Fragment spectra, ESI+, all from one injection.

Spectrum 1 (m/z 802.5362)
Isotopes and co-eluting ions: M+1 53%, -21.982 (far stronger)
	86.097 <357> C5H12N+
	95.087 <43> C7H11+
	146.982 <707> C2H5NaO4P+
	184.074 <107>
	313.275 <81> C19H37O3+
	597.488 <80>
	619.470 <999>
	743.462 <167> C41H69NaO8P+
	802.535 <55> C44H78NNaO8P+ (precursor)
ID: Ion C44H78NNaO8P+, likely [M+Na]+ of C44H78NO8P; structure open. Likely class: Glycerophospholipids. RT = 9.2 min

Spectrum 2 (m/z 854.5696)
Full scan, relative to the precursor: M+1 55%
	86.097 <82> C5H12N+
	125.000 <36>
	184.074 <999> C5H15NO4P+
ID: [M+H]+ of PC 42:10, C50H80NO8P (rule-based lipid annotation). RT = 8.7 min

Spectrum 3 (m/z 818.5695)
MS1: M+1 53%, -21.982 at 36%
	86.097 <84> C5H12N+
	184.074 <999>
ID: Composition C45H82NNaO8P+; not identified further. Likely class: Glycerophospholipids. This ion alone may not settle the call. RT = 9.2 min

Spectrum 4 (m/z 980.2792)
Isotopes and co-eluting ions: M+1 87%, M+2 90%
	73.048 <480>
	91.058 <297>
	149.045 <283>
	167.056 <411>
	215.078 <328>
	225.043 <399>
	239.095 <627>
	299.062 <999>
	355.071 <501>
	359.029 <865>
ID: No confident match or formula. RT = 8.7 min

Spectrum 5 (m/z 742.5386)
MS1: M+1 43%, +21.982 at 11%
	86.097 <53> C5H12N+
	184.074 <999> C5H15NO4P+
ID: Composition C41H77NO8P+; not identified further. Likely class: Glycerophospholipids. RT = 9.1 min

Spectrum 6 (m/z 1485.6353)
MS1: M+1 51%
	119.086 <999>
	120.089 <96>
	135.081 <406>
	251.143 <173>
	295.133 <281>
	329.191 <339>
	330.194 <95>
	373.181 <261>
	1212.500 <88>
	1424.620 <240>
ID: No confident match or formula. RT = 8.8 min

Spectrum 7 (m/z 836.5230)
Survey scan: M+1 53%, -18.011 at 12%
	67.055 <322> C5H7+
	79.055 <424> C6H7+
	81.070 <253> C6H9+
	91.055 <495> C7H7+
	93.071 <424> C7H9+
	105.070 <270> C8H9+
	117.070 <260> C9H9+
	119.086 <309> C9H11+
	131.086 <363> C10H11+
	695.506 <999> C47H67O4+
ID: Composition C49H75NO8P+; not identified further. Likely class: Glycerophospholipids. RT = 8.7 min

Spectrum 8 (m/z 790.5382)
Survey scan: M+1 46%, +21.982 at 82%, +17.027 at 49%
	86.097 <71> C5H12N+
	125.000 <34>
	184.074 <999> C5H15NO4P+
ID: Tentative composition C45H77NO8P+. RT = 8.6 min

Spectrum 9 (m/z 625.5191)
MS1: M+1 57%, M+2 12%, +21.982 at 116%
	67.055 <618> C5H7+
	69.071 <673> C5H9+
	81.071 <767> C6H9+
	83.086 <534> C6H11+
	93.071 <435> C7H9+
	95.086 <856> C7H11+
	109.102 <428> C8H13+
	119.086 <490> C9H11+
	215.049 <661>
	339.290 <999> C21H39O3+
ID: Ion C41H69O4+, likely [M+H-H2O]+ of C41H70O5; structure open. Likely class: Glycerolipids. RT = 9.2 min

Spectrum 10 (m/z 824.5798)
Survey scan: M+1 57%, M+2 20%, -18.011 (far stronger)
	86.097 <73> C5H12N+
	184.074 <999> C5H15NO4P+
ID: [M+H]+ of PC 38:5;O, C46H82NO9P. RT = 9.1 min

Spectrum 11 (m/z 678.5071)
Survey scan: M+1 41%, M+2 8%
	86.097 <55> C5H12N+
	184.074 <999> C5H15NO4P+
	454.187 <39>
	510.249 <59>
	566.311 <44>
ID: Level 3: PC 28:0 | C36H72NO8P | [M+H]+. RT = 8.8 min

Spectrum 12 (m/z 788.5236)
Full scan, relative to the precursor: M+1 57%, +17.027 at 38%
	67.055 <253> C5H7+
	79.055 <215> C6H7+
	81.070 <338> C6H9+
	91.055 <185> C7H7+
	93.070 <246> C7H9+
	95.086 <354> C7H11+
	119.086 <149> C9H11+
	184.074 <259> C5H15NO4P+
	605.510 <247> C38H70O3P+
	647.505 <999> C43H67O4+
ID: Composition C45H75NO8P+; not identified further. Likely class: Glycerophospholipids. RT = 9.2 min

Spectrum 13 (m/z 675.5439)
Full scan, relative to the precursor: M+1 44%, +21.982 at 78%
	86.097 <59> C5H12N+
	184.074 <999> C5H15NO4P+
ID: Level 3: SM 32:1;O2 | C37H75N2O6P | [M+H]+. Only the total of carbons and double bonds is known. RT = 9.0 min

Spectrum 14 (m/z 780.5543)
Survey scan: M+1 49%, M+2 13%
	86.097 <64> C5H12N+
	184.074 <999> C5H15NO4P+
ID: Fragments are those of a phosphatidylcholine. Mass fits PC 36:5, C44H78NO8P, as [M+H]+. Only the total of carbons and double bonds is known. RT = 9.2 min

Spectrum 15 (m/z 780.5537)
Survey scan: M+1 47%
	86.097 <64> C5H12N+
	184.074 <999> C5H15NO4P+
ID: Ion C44H79NO8P+, likely [M+H]+ of C44H78NO8P; structure open. Likely class: Glycerophospholipids. RT = 8.6 min

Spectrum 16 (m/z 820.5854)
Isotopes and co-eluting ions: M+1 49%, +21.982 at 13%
	86.097 <75> C5H12N+
	184.074 <999> C5H15NO4P+
ID: Composition C47H83NO8P+; not identified further. Likely class: Glycerophospholipids. RT = 8.9 min

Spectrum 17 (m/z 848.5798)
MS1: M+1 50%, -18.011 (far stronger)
	86.097 <69> C5H12N+
	125.000 <32>
	184.074 <999> C5H15NO4P+
ID: Ion C48H83NO9P+, likely [M+H]+ of C48H82NO9P; structure open. Likely class: Glycerophospholipids. RT = 8.9 min

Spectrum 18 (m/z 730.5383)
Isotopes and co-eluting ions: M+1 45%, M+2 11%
	86.097 <61> C5H12N+
	184.074 <999> C5H15NO4P+
ID: Level 3: PC 32:2 | C40H76NO8P | [M+H]+. RT = 9.1 min

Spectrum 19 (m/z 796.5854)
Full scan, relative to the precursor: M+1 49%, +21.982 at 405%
	86.097 <69> C5H12N+
	125.000 <30>
	184.074 <999> C5H15NO4P+
ID: Composition C45H83NO8P+; not identified further. Likely class: Glycerophospholipids. RT = 9.2 min

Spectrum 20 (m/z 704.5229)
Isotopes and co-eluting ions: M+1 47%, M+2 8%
	86.097 <57> C5H12N+
	184.074 <999> C5H15NO4P+
ID: Ion C38H75NO8P+, likely [M+H]+ of C38H74NO8P; structure open. Likely class: Glycerophospholipids. RT = 9.0 min

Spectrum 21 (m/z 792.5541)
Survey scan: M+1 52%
	86.097 <76> C5H12N+
	125.000 <31>
	184.074 <999> C5H15NO4P+
ID: Tentative composition C45H79NO8P+. RT = 9.0 min

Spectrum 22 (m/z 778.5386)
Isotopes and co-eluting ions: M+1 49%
	86.097 <71> C5H12N+
	184.074 <999> C5H15NO4P+
ID: phosphatidylcholine; PC 36:6; C44H76NO8P; [M+H]+. RT = 8.6 min

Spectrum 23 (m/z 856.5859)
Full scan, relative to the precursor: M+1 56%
	86.097 <81> C5H12N+
	125.000 <32>
	184.074 <999> C5H15NO4P+
ID: [M+H]+ of PC 42:9, C50H82NO8P. RT = 9.1 min

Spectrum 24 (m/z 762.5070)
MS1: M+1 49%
	67.055 <44> C5H7+
	81.071 <48> C6H9+
	86.097 <60> C5H12N+
	91.054 <33>
	95.086 <43> C7H11+
	184.074 <999> C5H15NO4P+
	215.134 <103>
	335.259 <33>
	337.275 <67> C21H37O3+
	621.489 <111> C41H65O4+
ID: Composition C43H73NO8P+; not identified further. Likely class: Glycerophospholipids. RT = 8.7 min

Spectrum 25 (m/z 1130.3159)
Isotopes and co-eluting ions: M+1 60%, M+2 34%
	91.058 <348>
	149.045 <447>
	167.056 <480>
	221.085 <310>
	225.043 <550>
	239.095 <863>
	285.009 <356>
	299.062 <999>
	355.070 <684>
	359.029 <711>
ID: No annotation. RT = 9.1 min

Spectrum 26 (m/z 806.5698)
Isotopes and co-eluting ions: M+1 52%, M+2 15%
	86.097 <61> C5H12N+
	125.000 <32>
	184.074 <999> C5H15NO4P+
ID: [M+H]+ of PC 38:6, C46H80NO8P. RT = 9.2 min

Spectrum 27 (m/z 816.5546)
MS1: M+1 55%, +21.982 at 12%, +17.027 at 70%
	86.097 <65> C5H12N+
	184.074 <999> C5H15NO4P+
ID: Tentative composition C47H79NO8P+. RT = 8.8 min

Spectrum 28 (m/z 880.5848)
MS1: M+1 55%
	86.097 <84> C5H12N+
	125.000 <36>
	184.074 <999> C5H15NO4P+
ID: PC 44:11, C52H82NO8P, [M+H]+; phosphatidylcholine by its class-specific fragments. RT = 8.6 min

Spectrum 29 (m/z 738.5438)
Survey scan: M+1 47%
	86.097 <66> C5H12N+
	184.074 <999> C5H15NO4P+
ID: Level 3: PC O-34:5 | C42H76NO7P | [M+H]+. RT = 8.8 min

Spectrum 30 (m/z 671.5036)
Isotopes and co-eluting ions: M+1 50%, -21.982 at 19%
	67.055 <664> C5H7+
	79.055 <653> C6H7+
	81.071 <547> C6H9+
	91.055 <999> C7H7+
	93.070 <691> C7H9+
	95.086 <520> C7H11+
	105.070 <564> C8H9+
	119.086 <597> C9H11+
	131.086 <399> C10H11+
	133.102 <352> C10H13+
ID: Composition C43H68NaO4+; not identified further. This ion alone may not settle the call. RT = 8.9 min

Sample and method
Organism or sample type: Danio rerio
Instrument: Thermo Q Exactive HF-X Orbitrap
Time: 4 weeks
Material: muscle
Method: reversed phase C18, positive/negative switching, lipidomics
Genotype: tango2 mutant
Sample: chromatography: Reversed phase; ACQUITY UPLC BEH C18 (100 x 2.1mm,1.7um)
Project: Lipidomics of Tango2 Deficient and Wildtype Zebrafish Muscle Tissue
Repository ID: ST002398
